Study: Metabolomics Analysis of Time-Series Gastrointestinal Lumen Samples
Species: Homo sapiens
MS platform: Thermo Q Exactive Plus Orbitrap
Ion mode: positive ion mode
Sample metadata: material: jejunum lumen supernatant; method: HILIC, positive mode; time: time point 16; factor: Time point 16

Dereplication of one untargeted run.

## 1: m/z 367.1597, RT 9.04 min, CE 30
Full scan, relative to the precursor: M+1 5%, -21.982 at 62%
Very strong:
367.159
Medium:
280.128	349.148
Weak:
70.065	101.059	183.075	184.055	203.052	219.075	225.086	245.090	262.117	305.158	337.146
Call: Likely formula C14H24N4O6 ([M+Na]+, ion C14H24N4NaO6+). Likely class: Polypeptides. Estimated probability 0.99.
Possible structures for C14H24N4O6 [M+Na]+ (probability): CC(N)C(=O)NC(C)C(=O)N1CCCC1C(=O)NC(CO)C(=O)O (in silico), p=0.12 | NC(=O)CCCC(N)C(=O)N1CCCC1C(=O)NC(CO)C(=O)O (in silico), p=0.05 | something else, p=0.83
Assigned peaks: 70.065: C4H8N+ | 183.075: C6H12N2NaO3+ (loss of C8H12N2O3) | 203.052: C6H12NaO6+ (loss of C8H12N4) | 219.075: C9H12N2NaO3+ (loss of C5H12N2O3) | 245.090: C11H14N2NaO3+ (loss of C3H10N2O3) | 262.117: C11H17N3NaO3+ (loss of C3H7NO3) | 280.128: C11H19N3NaO4+ (loss of C3H5NO2) | 349.148: C14H22N4NaO5+ (loss of H2O) | 367.159: C14H24N4NaO6+ precursor

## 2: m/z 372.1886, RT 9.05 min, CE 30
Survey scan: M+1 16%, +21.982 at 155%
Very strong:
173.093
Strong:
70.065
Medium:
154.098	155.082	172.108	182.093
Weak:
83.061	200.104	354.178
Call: Likely formula C15H25N5O6 ([M+H]+, ion C15H26N5O6+). Likely class: Polypeptides. Estimated probability 1.00.
Possible structures for C15H25N5O6 [M+H]+ (probability): CC(NC(=O)C(N)CCC(N)=O)C(=O)N1CCCC1C(=O)NCC(=O)O (in silico), p=0.19 | something else, p=0.81
Assigned peaks: 70.065: C4H8N+ | 154.098: C7H12N3O+ | 155.082: C7H11N2O2+ | 172.108: C7H14N3O2+ | 173.093: C7H13N2O3+ (loss of C8H13N3O3) | 182.093: C8H12N3O2+ (loss of C7H14N2O4) | 200.104: C8H14N3O3+ (loss of C7H12N2O3) | 354.178: C15H24N5O5+ (loss of H2O)

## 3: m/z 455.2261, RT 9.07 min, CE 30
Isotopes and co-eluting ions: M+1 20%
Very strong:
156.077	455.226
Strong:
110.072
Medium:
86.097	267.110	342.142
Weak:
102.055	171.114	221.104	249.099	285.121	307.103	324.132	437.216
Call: Likely formula C19H30N6O7 ([M+H]+, ion C19H31N6O7+). Likely class: Polypeptides. Estimated probability 0.99.
Assigned peaks: 86.097: C5H12N+ | 102.055: C4H8NO2+ | 110.072: C5H8N3+ | 156.077: C6H10N3O2+ | 171.114: C8H15N2O2+ | 221.104: C10H13N4O2+ | 249.099: C11H13N4O3+ | 267.110: C11H15N4O4+ (loss of C8H16N2O3) | 285.121: C11H17N4O5+ (loss of C8H14N2O2) | 342.142: C13H20N5O6+ (loss of C6H11NO) | 455.226: C19H31N6O7+ precursor

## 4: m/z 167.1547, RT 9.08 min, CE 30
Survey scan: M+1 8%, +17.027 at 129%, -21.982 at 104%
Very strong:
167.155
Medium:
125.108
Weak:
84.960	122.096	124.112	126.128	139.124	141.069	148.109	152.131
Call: The ion is C10H19N2+. Estimated probability 1.00.
Assigned peaks: 122.096: C8H12N+ (loss of C2H7N) | 124.112: C8H14N+ (loss of C2H5N) | 125.108: C7H13N2+ (loss of C3H6) | 126.128: C8H16N+ (loss of C2H3N) | 139.124: C8H15N2+ (loss of C2H4) | 167.155: C10H19N2+ precursor

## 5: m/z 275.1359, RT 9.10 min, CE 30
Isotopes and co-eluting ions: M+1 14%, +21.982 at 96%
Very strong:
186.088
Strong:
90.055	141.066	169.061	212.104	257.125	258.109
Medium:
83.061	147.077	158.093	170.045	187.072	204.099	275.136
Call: Likely formula C10H18N4O5 ([M+H]+, ion C10H19N4O5+). Estimated probability 1.00.
Possible structures for C10H18N4O5 [M+H]+ (probability): Gln-Gly-Ala, CC(NC(=O)CNC(=O)C(N)CCC(N)=O)C(=O)O, p=0.12 | Ala-Asn-Ala, CC(N)C(=O)NC(CC(N)=O)C(=O)NC(C)C(=O)O, p=0.05 | something else, p=0.83
Assigned peaks: 83.061: C4H7N2+ (loss of C6H12N2O5) | 90.055: C3H8NO2+ (loss of C7H11N3O3) | 141.066: C6H9N2O2+ (loss of C4H10N2O3) | 147.077: C5H11N2O3+ (loss of C5H8N2O2) | 158.093: C6H12N3O2+ (loss of C4H7NO3) | 169.061: C7H9N2O3+ (loss of C3H10N2O2) | 170.045: C7H8NO4+ (loss of C3H11N3O) | 186.088: C7H12N3O3+ (loss of C3H7NO2) | 187.072: C7H11N2O4+ (loss of C3H8N2O) | 204.099: C7H14N3O4+ (loss of C3H5NO) | 212.104: C9H14N3O3+ (loss of CH5NO2) | 257.125: C10H17N4O4+ (loss of H2O) | 258.109: C10H16N3O5+ (loss of NH3) | 275.136: C10H19N4O5+ precursor

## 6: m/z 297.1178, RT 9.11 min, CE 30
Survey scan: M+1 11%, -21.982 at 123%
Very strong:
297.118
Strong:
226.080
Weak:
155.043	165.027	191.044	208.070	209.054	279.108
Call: Likely formula C10H18N4O5 ([M+Na]+, ion C10H18N4NaO5+). Estimated probability 0.99.
Possible structures for C10H18N4O5 [M+Na]+ (probability): Ala-Asn-Ala, CC(N)C(=O)NC(CC(N)=O)C(=O)NC(C)C(=O)O, p=0.22 | something else, p=0.78
Assigned peaks: 155.043: C4H8N2NaO3+ (loss of C6H10N2O2) | 165.027: C5H6N2NaO3+ (loss of C5H12N2O2) | 208.070: C7H11N3NaO3+ (loss of C3H7NO2) | 209.054: C7H10N2NaO4+ (loss of C3H8N2O) | 226.080: C7H13N3NaO4+ (loss of C3H5NO) | 297.118: C10H18N4NaO5+ precursor

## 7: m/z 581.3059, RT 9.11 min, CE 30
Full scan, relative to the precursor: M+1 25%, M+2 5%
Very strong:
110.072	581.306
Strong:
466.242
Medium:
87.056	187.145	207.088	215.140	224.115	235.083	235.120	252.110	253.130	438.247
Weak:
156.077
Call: Likely formula C25H40N8O8 ([M+H]+, ion C25H41N8O8+). Likely class: Polypeptides. Estimated probability 1.00.
Possible structures for C25H40N8O8 [M+H]+ (probability): CC(C)CC(NC(=O)C(N)C(C)O)C(=O)NC(CC(N)=O)C(=O)NC(Cc1cnc[nH]1)C(=O)N1CCCC1C(=O)O (in silico), p=0.06 | CCC(C)C(NC(=O)C(N)C(C)O)C(=O)NC(CC(N)=O)C(=O)NC(Cc1cnc[nH]1)C(=O)N1CCCC1C(=O)O (in silico), p=0.04 | something else, p=0.90
Assigned peaks: 87.056: C3H7N2O+ | 110.072: C5H8N3+ | 156.077: C6H10N3O2+ | 187.145: C9H19N2O2+ | 215.140: C10H19N2O3+ | 224.115: C9H14N5O2+ | 235.083: C10H11N4O3+ | 235.120: C11H15N4O2+ | 252.110: C10H14N5O3+ | 253.130: C11H17N4O3+ | 438.247: C19H32N7O5+ (loss of C6H9NO3) | 466.242: C20H32N7O6+ (loss of C5H9NO2) | 581.306: C25H41N8O8+ precursor

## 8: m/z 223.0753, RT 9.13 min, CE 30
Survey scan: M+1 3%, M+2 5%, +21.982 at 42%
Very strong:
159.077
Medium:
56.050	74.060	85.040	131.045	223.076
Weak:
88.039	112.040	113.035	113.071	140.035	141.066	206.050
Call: Likely formula C7H14N2O4S ([M+H]+, ion C7H15N2O4S+). Likely class: Carboxylic acids and derivatives. Estimated probability 1.00.
Possible structures for C7H14N2O4S [M+H]+ (probability): 2-[[(2S)-2-amino-4-methylsulfinylbutanoyl]amino]acetic acid, CS(=O)CCC(N)C(=O)NCC(=O)O (in silico), p=0.17 | something else, p=0.83
Assigned peaks: 56.050: C3H6N+ (loss of C4H9NO4S) | 74.060: C3H8NO+ (loss of C4H7NO3S) | 85.040: C3H5N2O+ (loss of C4H10O3S) | 88.039: C3H6NO2+ (loss of C4H9NO2S) | 113.035: C4H5N2O2+ (loss of C3H10O2S) | 131.045: C4H7N2O3+ (loss of C3H8OS) | 140.035: C6H6NO3+ (loss of CH9NOS) | 159.077: C6H11N2O3+ (loss of CH4OS) | 206.050: C7H12NO4S+ (loss of NH3) | 223.076: C7H15N2O4S+ precursor

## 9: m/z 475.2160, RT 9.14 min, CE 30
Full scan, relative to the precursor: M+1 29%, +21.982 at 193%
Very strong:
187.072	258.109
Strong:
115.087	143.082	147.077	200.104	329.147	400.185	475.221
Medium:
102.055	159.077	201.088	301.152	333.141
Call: Likely formula C18H30N6O9 ([M+H]+, ion C18H31N6O9+). Likely class: Polypeptides. Estimated probability 0.98.
Assigned peaks: 102.055: C4H8NO2+ | 115.087: C5H11N2O+ | 143.082: C6H11N2O2+ | 147.077: C5H11N2O3+ | 159.077: C6H11N2O3+ | 187.072: C7H11N2O4+ | 200.104: C8H14N3O3+ | 201.088: C8H13N2O4+ | 258.109: C10H16N3O5+ | 301.152: C12H21N4O5+ (loss of C6H10N2O4) | 329.147: C13H21N4O6+ (loss of C5H10N2O3) | 333.141: C12H21N4O7+ (loss of C6H10N2O2) | 475.221: C18H31N6O9+ precursor

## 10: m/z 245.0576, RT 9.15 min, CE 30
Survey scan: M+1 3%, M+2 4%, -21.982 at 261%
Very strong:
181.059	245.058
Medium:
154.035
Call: Likely formula C7H14N2O4S ([M+Na]+, ion C7H14N2NaO4S+). Likely class: Carboxylic acids and derivatives. This ion alone may not settle the call. Estimated probability 0.93.
Assigned peaks: 181.059: C6H10N2NaO3+ (loss of CH4OS) | 245.058: C7H14N2NaO4S+ precursor

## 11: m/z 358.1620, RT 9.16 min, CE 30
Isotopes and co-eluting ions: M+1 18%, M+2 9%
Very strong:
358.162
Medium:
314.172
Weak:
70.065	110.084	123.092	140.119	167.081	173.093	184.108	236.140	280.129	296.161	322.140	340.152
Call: The ion is C15H24N3O7+. Estimated probability 0.95.
Assigned peaks: 70.065: C4H8N+ | 123.092: C7H11N2+ | 140.119: C7H14N3+ | 167.081: C8H11N2O2+ (loss of C7H13NO5) | 173.093: C7H13N2O3+ (loss of C8H11NO4) | 184.108: C8H14N3O2+ (loss of C7H10O5) | 236.140: C12H18N3O2+ (loss of C3H6O5) | 280.129: C13H18N3O4+ (loss of C2H6O3) | 296.161: C14H22N3O4+ (loss of CH2O3) | 314.172: C14H24N3O5+ (loss of CO2) | 322.140: C15H20N3O5+ (loss of 2 H2O) | 340.152: C15H22N3O6+ (loss of H2O) | 358.162: C15H24N3O7+ precursor

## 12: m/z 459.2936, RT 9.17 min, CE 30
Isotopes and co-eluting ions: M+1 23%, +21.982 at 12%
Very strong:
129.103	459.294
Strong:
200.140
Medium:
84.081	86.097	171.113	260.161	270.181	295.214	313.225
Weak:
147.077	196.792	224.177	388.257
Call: Likely formula C20H38N6O6 ([M+H]+, ion C20H39N6O6+). Likely class: Polypeptides. Estimated probability 0.99.
Possible structures for C20H38N6O6 [M+H]+ (probability): CC(C)CC(NC(=O)C(CCCCN)NC(=O)C(C)N)C(=O)NCC(=O)NC(C)C(=O)O (in silico), p=0.12 | something else, p=0.88
Assigned peaks: 84.081: C5H10N+ | 86.097: C5H12N+ | 129.103: C6H13N2O+ | 147.077: C5H11N2O3+ | 171.113: C8H15N2O2+ | 200.140: C9H18N3O2+ | 224.177: C12H22N3O+ | 260.161: C11H22N3O4+ (loss of C9H17N3O2) | 270.181: C13H24N3O3+ (loss of C7H15N3O3) | 295.214: C15H27N4O2+ (loss of C5H12N2O4) | 313.225: C15H29N4O3+ (loss of C5H10N2O3) | 388.257: C17H34N5O5+ (loss of C3H5NO) | 459.294: C20H39N6O6+ precursor

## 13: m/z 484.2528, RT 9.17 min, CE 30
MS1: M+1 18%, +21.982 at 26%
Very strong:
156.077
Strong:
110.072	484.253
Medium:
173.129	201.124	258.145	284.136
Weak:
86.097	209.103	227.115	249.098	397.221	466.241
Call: Likely formula C20H33N7O7 ([M+H]+, ion C20H34N7O7+). Likely class: Polypeptides. Estimated probability 1.00.
Assigned peaks: 86.097: C5H12N+ | 110.072: C5H8N3+ | 156.077: C6H10N3O2+ | 173.129: C8H17N2O2+ | 201.124: C9H17N2O3+ | 227.115: C9H15N4O3+ | 258.145: C11H20N3O4+ | 284.136: C11H18N5O4+ | 466.241: C20H32N7O6+ (loss of H2O) | 484.253: C20H34N7O7+ precursor

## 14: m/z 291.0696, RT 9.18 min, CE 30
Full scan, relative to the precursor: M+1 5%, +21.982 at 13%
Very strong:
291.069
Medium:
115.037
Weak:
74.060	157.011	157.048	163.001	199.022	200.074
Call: Likely formula C9H16O9 ([M+Na]+, ion C9H16NaO9+). Estimated probability 0.98.
Possible structures for C9H16O9 [M+Na]+ (probability): O=C(O)C1OC(OCC(O)CO)C(O)C(O)C1O (in silico), p=0.09 | O=C(O)C1OC(OC(CO)CO)C(O)C(O)C1O (in silico), p=0.08 | something else, p=0.83
Assigned peaks: 115.037: C3H8NaO3+ (loss of C6H8O6) | 157.011: C4H6NaO5+ (loss of C5H10O4) | 157.048: C5H10NaO4+ (loss of C4H6O5) | 199.022: C6H8NaO6+ (loss of C3H8O3) | 291.069: C9H16NaO9+ precursor

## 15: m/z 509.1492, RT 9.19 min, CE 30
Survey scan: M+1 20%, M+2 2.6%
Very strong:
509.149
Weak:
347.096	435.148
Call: The ion is C18H30NaO15+. Estimated probability 0.95.
Assigned peaks: 347.096: C12H20NaO10+ (loss of C6H10O5) | 435.148: C16H28NaO12+ (loss of C2H2O3) | 509.149: C18H30NaO15+ precursor

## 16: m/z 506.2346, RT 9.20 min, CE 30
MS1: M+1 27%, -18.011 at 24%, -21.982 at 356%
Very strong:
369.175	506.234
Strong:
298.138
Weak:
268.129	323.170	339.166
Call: Likely formula C20H33N7O7 ([M+Na]+, ion C20H33N7NaO7+). Likely class: Polypeptides. This ion alone may not settle the call. Estimated probability 0.93.
Assigned peaks: 298.138: C11H21N3NaO5+ | 339.166: C13H24N4NaO5+ (loss of C7H9N3O2) | 369.175: C14H26N4NaO6+ (loss of C6H7N3O) | 506.234: C20H33N7NaO7+ precursor

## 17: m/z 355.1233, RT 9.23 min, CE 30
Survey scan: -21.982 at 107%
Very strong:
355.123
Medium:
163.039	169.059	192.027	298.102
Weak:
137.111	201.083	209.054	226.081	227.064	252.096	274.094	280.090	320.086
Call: Likely formula C12H20N4O7 ([M+Na]+, ion C12H20N4NaO7+). Estimated probability 0.99.
Assigned peaks: 163.039: C9H7O3+ (loss of C3H13N4NaO4) | 169.059: C5H10N2NaO3+ (loss of C7H10N2O4) | 192.027: C7H7NNaO4+ (loss of C5H13N3O3) | 209.054: C7H10N2NaO4+ (loss of C5H10N2O3) | 226.081: C7H13N3NaO4+ (loss of C5H7NO3) | 227.064: C7H12N2NaO5+ (loss of C5H8N2O2) | 252.096: C9H15N3NaO4+ (loss of C3H5NO3) | 298.102: C10H17N3NaO6+ (loss of C2H3NO) | 355.123: C12H20N4NaO7+ precursor

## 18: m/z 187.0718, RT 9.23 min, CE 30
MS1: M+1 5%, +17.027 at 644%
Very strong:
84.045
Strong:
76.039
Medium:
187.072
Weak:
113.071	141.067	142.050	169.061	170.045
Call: The ion is C7H11N2O4+. Likely class: Carboxylic acids and derivatives. Estimated probability 1.00.
Assigned peaks: 76.039: C2H6NO2+ (loss of C5H5NO2) | 84.045: C4H6NO+ (loss of C3H5NO3) | 142.050: C6H8NO3+ (loss of CH3NO) | 187.072: C7H11N2O4+ precursor

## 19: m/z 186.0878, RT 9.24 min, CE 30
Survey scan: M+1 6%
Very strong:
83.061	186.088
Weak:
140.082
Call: The ion is C7H12N3O3+. Likely class: Carboxylic acids and derivatives. Estimated probability 0.99.
Assigned peaks: 83.061: C4H7N2+ (loss of C3H5NO3) | 186.088: C7H12N3O3+ precursor

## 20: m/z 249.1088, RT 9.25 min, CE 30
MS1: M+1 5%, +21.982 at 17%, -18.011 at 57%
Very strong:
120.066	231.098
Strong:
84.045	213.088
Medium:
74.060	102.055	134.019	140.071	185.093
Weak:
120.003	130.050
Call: C9H16N2O6, seen as [M+H]+. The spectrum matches Glu-Thr, CC(O)C(NC(=O)C(N)CCC(=O)O)C(=O)O (MSI level 2). Belongs to Carboxylic acids and derivatives.
Assigned peaks: 74.060: C3H8NO+ (loss of C6H9NO5) | 84.045: C4H6NO+ (loss of C5H11NO5) | 102.055: C4H8NO2+ from *C(N)CCC(=O)O | 120.066: C4H10NO3+ from *NC(C(=O)O)C(C)O | 130.050: C5H8NO3+ from *C(=O)C(N)CCC(=O)O | 140.071: C7H10NO2+ (loss of C2H7NO4) | 185.093: C8H13N2O3+ (loss of CH2O2 + H2O) | 213.088: C9H13N2O4+ (loss of 2 H2O) | 231.098: C9H15N2O5+ (loss of H2O)

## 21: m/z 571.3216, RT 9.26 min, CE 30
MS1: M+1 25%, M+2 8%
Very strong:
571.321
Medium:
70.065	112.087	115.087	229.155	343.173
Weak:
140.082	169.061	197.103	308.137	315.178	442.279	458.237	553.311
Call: Likely formula C24H42N8O8 ([M+H]+, ion C24H43N8O8+). Likely class: Polypeptides. Estimated probability 1.00.
Assigned peaks: 70.065: C4H8N+ | 112.087: C5H10N3+ | 115.087: C5H11N2O+ | 140.082: C6H10N3O+ | 169.061: C7H9N2O3+ | 229.155: C11H21N2O3+ | 308.137: C13H18N5O4+ | 315.178: C12H23N6O4+ | 343.173: C13H23N6O5+ | 442.279: C19H36N7O5+ (loss of C5H7NO3) | 458.237: C18H32N7O7+ (loss of C6H11NO) | 553.311: C24H41N8O7+ (loss of H2O) | 571.321: C24H43N8O8+ precursor

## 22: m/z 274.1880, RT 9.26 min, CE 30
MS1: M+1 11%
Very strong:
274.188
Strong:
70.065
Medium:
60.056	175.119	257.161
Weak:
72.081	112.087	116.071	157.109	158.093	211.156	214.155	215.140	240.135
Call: Likely formula C11H23N5O3 ([M+H]+, ion C11H24N5O3+). Likely class: Carboxylic acids and derivatives. Estimated probability 0.99.
Possible structures for C11H23N5O3 [M+H]+ (probability): Arg-Val, CC(C)C(NC(=O)C(N)CCCNC(=N)N)C(=O)O, p=0.20 | something else, p=0.80
Assigned peaks: 70.065: C4H8N+ | 72.081: C4H10N+ | 112.087: C5H10N3+ (loss of C6H14N2O3) | 116.071: C5H10NO2+ (loss of C6H14N4O) | 157.109: C6H13N4O+ (loss of C5H11NO2) | 158.093: C6H12N3O2+ (loss of C5H12N2O) | 175.119: C6H15N4O2+ (loss of C5H9NO) | 211.156: C10H19N4O+ (loss of CH5NO2) | 214.155: C10H20N3O2+ (loss of CH4N2O) | 215.140: C10H19N2O3+ (loss of CH5N3) | 257.161: C11H21N4O3+ (loss of NH3) | 274.188: C11H24N5O3+ precursor

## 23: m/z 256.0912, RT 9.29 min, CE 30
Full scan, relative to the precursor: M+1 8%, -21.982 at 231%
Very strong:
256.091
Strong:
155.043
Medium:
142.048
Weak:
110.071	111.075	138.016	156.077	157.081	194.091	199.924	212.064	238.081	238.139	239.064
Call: Likely formula C8H15N3O5 ([M+Na]+, ion C8H15N3NaO5+). Likely class: Carboxylic acids and derivatives. Estimated probability 1.00.
Possible structures for C8H15N3O5 [M+Na]+ (probability): Asn-Thr, CC(O)C(NC(=O)C(N)CC(N)=O)C(=O)O, p=0.15 | something else, p=0.85
Assigned peaks: 110.071: C5H8N3+ (loss of C3H7NaO5) | 142.048: C4H9NNaO3+ (loss of C4H6N2O2) | 155.043: C4H8N2NaO3+ (loss of C4H7NO2) | 156.077: C6H10N3O2+ (loss of C2H5NaO3) | 194.091: C7H13N3NaO2+ (loss of CH2O3) | 212.064: C6H11N3NaO4+ (loss of C2H4O) | 238.081: C8H13N3NaO4+ (loss of H2O) | 239.064: C8H12N2NaO5+ (loss of NH3) | 256.091: C8H15N3NaO5+ precursor

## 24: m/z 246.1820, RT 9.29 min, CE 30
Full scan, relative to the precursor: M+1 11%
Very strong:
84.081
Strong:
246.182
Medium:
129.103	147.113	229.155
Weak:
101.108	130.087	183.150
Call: Likely formula C11H23N3O3 ([M+H]+, ion C11H24N3O3+). Likely class: Carboxylic acids and derivatives. Estimated probability 0.99.
Possible structures for C11H23N3O3 [M+H]+ (probability): Lysylvaline, CC(C)C(NC(=O)C(N)CCCCN)C(=O)O, p=0.30 | Valyllysine, CC(C)C(N)C(=O)NC(CCCCN)C(=O)O, p=0.05 | something else, p=0.65
Assigned peaks: 84.081: C5H10N+ (loss of C6H14N2O3) | 101.108: C5H13N2+ (loss of C6H11NO3) | 129.103: C6H13N2O+ (loss of C5H11NO2) | 147.113: C6H15N2O2+ (loss of C5H9NO) | 229.155: C11H21N2O3+ (loss of NH3) | 246.182: C11H24N3O3+ precursor

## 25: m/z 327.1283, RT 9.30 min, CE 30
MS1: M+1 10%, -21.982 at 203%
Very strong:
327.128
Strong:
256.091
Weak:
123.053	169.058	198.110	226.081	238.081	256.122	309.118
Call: Likely formula C11H20N4O6 ([M+Na]+, ion C11H20N4NaO6+). Likely class: Polypeptides. Estimated probability 0.99.
Assigned peaks: 123.053: C4H8N2NaO+ | 169.058: C5H10N2NaO3+ (loss of C6H10N2O3) | 238.081: C8H13N3NaO4+ (loss of C3H7NO2) | 256.091: C8H15N3NaO5+ (loss of C3H5NO) | 309.118: C11H18N4NaO5+ (loss of H2O) | 327.128: C11H20N4NaO6+ precursor

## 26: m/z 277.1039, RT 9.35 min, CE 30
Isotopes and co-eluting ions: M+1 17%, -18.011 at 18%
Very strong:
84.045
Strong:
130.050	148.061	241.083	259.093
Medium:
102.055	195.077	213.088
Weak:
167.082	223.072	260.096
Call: Likely formula C10H16N2O7 ([M+H]+, ion C10H17N2O7+). Likely class: Carboxylic acids and derivatives. Estimated probability 0.93.
Possible structures for C10H16N2O7 [M+H]+ (probability): Glu-glu, NC(CCC(=O)O)C(=O)NC(CCC(=O)O)C(=O)O, p=0.19 | .gamma.-Glutamyl-L-glutamic Acid, NC(CCC(=O)NC(CCC(=O)O)C(=O)O)C(=O)O, p=0.04 | something else, p=0.77
Assigned peaks: 84.045: C4H6NO+ (loss of C6H11NO6) | 102.055: C4H8NO2+ (loss of C6H9NO5) | 130.050: C5H8NO3+ (loss of C5H9NO4) | 148.061: C5H10NO4+ (loss of C5H7NO3) | 167.082: C8H11N2O2+ (loss of C2H6O5) | 195.077: C9H11N2O3+ (loss of CH6O4) | 213.088: C9H13N2O4+ (loss of CH2O2 + H2O) | 241.083: C10H13N2O5+ (loss of 2 H2O) | 259.093: C10H15N2O6+ (loss of H2O)

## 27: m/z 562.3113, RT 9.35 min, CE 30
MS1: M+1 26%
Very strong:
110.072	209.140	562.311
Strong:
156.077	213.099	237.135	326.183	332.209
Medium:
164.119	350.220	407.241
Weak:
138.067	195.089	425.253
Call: Likely formula C25H39N9O6 ([M+H]+, ion C25H40N9O6+). Likely class: Polypeptides. Estimated probability 0.99.
Possible structures for C25H39N9O6 [M+H]+ (probability): CC(C)CC(NC(=O)C(NC(=O)C(N)Cc1cnc[nH]1)C(C)C)C(=O)NCC(=O)NC(Cc1cnc[nH]1)C(=O)O (in silico), p=0.14 | CCC(C)C(NC(=O)C(NC(=O)C(N)Cc1cnc[nH]1)C(C)C)C(=O)NCC(=O)NC(Cc1cnc[nH]1)C(=O)O (in silico), p=0.04 | something else, p=0.82
Assigned peaks: 110.072: C5H8N3+ | 138.067: C6H8N3O+ | 156.077: C6H10N3O2+ | 164.119: C9H14N3+ | 195.089: C8H11N4O2+ | 209.140: C10H17N4O+ | 213.099: C8H13N4O3+ | 237.135: C11H17N4O2+ | 326.183: C14H24N5O4+ | 332.209: C17H26N5O2+ | 350.220: C17H28N5O3+ | 407.241: C19H31N6O4+ (loss of C6H9N3O2) | 425.253: C19H33N6O5+ (loss of C6H7N3O) | 562.311: C25H40N9O6+ precursor

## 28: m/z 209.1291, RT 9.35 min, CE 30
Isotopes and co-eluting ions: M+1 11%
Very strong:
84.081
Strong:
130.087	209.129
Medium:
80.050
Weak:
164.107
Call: The ion is C11H17N2O2+. Likely class: Carboxylic acids and derivatives. Estimated probability 1.00.
Assigned peaks: 80.050: C5H6N+ (loss of C6H11NO2) | 84.081: C5H10N+ (loss of C6H7NO2) | 130.087: C6H12NO2+ (loss of C5H5N) | 209.129: C11H17N2O2+ precursor

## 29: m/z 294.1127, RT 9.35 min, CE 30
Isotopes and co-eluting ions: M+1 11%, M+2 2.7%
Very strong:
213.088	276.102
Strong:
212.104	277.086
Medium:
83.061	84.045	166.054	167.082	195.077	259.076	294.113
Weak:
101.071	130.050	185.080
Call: Likely formula C10H19N3O5S ([M+H]+, ion C10H20N3O5S+). Likely class: Carboxylic acids and derivatives. Estimated probability 1.00.
Possible structures for C10H19N3O5S [M+H]+ (probability): CS(=O)CCC(NC(=O)C(N)CCC(N)=O)C(=O)O, p=0.18 | something else, p=0.82
Assigned peaks: 83.061: C4H7N2+ | 84.045: C4H6NO+ | 101.071: C4H9N2O+ (loss of C6H11NO4S) | 130.050: C5H8NO3+ (loss of C5H12N2O2S) | 166.054: C5H12NO3S+ (loss of C5H8N2O2) | 167.082: C8H11N2O2+ (loss of C2H9NO3S) | 195.077: C9H11N2O3+ (loss of CH9NO2S) | 212.104: C9H14N3O3+ (loss of CH6O2S) | 213.088: C9H13N2O4+ (loss of CH7NOS) | 259.076: C10H15N2O4S+ (loss of H2O + NH3) | 276.102: C10H18N3O4S+ (loss of H2O) | 277.086: C10H17N2O5S+ (loss of NH3) | 294.113: C10H20N3O5S+ precursor

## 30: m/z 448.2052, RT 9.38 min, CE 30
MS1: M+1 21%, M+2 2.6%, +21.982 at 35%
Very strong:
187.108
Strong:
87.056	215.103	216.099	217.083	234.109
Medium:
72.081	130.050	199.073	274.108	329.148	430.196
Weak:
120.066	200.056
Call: Likely formula C17H29N5O9 ([M+H]+, ion C17H30N5O9+). Likely class: Polypeptides. Estimated probability 1.00.
Possible structures for C17H29N5O9 [M+H]+ (probability): CC(C)C(NC(=O)C(N)CC(=O)O)C(=O)NC(CC(N)=O)C(=O)NC(C(=O)O)C(C)O (in silico), p=0.18 | something else, p=0.82
Assigned peaks: 72.081: C4H10N+ | 87.056: C3H7N2O+ | 120.066: C4H10NO3+ | 130.050: C5H8NO3+ | 187.108: C8H15N2O3+ | 200.056: C8H10NO5+ | 215.103: C9H15N2O4+ | 216.099: C8H14N3O4+ | 217.083: C8H13N2O5+ | 234.109: C8H16N3O5+ | 274.108: C15H16NO4+ (loss of C2H14N4O5) | 329.148: C15H23NO7+•

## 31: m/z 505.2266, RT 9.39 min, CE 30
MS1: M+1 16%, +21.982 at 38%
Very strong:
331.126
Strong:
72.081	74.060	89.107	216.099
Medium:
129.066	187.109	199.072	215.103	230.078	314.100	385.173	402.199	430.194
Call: Likely formula C19H32N6O10 ([M+H]+, ion C19H33N6O10+). Likely class: Carboxylic acids and derivatives. Estimated probability 1.00.
Possible structures for C19H32N6O10 [M+H]+ (probability): CC(C)C(NC(=O)C(CC(=O)O)NC(=O)C(CC(N)=O)NC(=O)C(N)C(C)O)C(=O)NCC(=O)O (in silico), p=0.20 | something else, p=0.80
Assigned peaks: 72.081: C4H10N+ | 74.060: C3H8NO+ | 89.107: C4H13N2+ | 129.066: C5H9N2O2+ | 187.109: C8H15N2O3+ | 199.072: C8H11N2O4+ | 215.103: C9H15N2O4+ | 216.099: C8H14N3O4+ | 230.078: C8H12N3O5+ | 314.100: C14H18O8+• | 331.126: C12H19N4O7+ (loss of C7H14N2O3) | 385.173: C16H25N4O7+ (loss of C3H8N2O3) | 402.199: C16H28N5O7+ (loss of C3H5NO3) | 430.194: C17H28N5O8+ (loss of C2H5NO2)

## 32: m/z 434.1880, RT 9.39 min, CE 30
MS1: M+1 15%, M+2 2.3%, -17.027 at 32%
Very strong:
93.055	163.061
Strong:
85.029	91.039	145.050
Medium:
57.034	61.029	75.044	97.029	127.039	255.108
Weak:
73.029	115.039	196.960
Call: Likely formula C15H28O13 ([M+NH4]+, ion C15H32NO13+). Likely class: Glycerolipids. Estimated probability 0.99.
Possible structures for C15H28O13 [M+NH4]+ (probability): OCC(O)COC1OC(COC2OC(CO)C(O)C(O)C2O)C(O)C(O)C1O, p=0.09 | OCC1OC(OCC(O)COC2OC(CO)C(O)C(O)C2O)C(O)C(O)C1O, p=0.05 | 2-(D-glucopyranosyloxy)-3-hydroxypropyl D-galactopyranoside, OCC(COC1OC(CO)C(O)C(O)C1O)OC1OC(CO)C(O)C(O)C1O, p=0.04 | something else, p=0.82
Assigned peaks: 57.034: C3H5O+ | 61.029: C2H5O2+ | 73.029: C3H5O2+ | 75.044: C3H7O2+ | 85.029: C4H5O2+ | 91.039: C3H7O3+ | 93.055: C3H9O3+ | 97.029: C5H5O2+ | 127.039: C6H7O3+ | 145.050: C6H9O4+ | 163.061: C6H11O5+ | 255.108: C9H19O8+ (loss of C6H13NO5)

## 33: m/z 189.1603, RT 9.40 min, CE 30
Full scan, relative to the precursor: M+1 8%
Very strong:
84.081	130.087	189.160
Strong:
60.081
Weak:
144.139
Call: The ion is C9H21N2O2+. Likely class: Carboxylic acids and derivatives. Estimated probability 1.00.
Assigned peaks: 60.081: C3H10N+ (loss of C6H11NO2) | 84.081: C5H10N+ (loss of C4H11NO2) | 130.087: C6H12NO2+ (loss of C3H9N) | 189.160: C9H21N2O2+ precursor
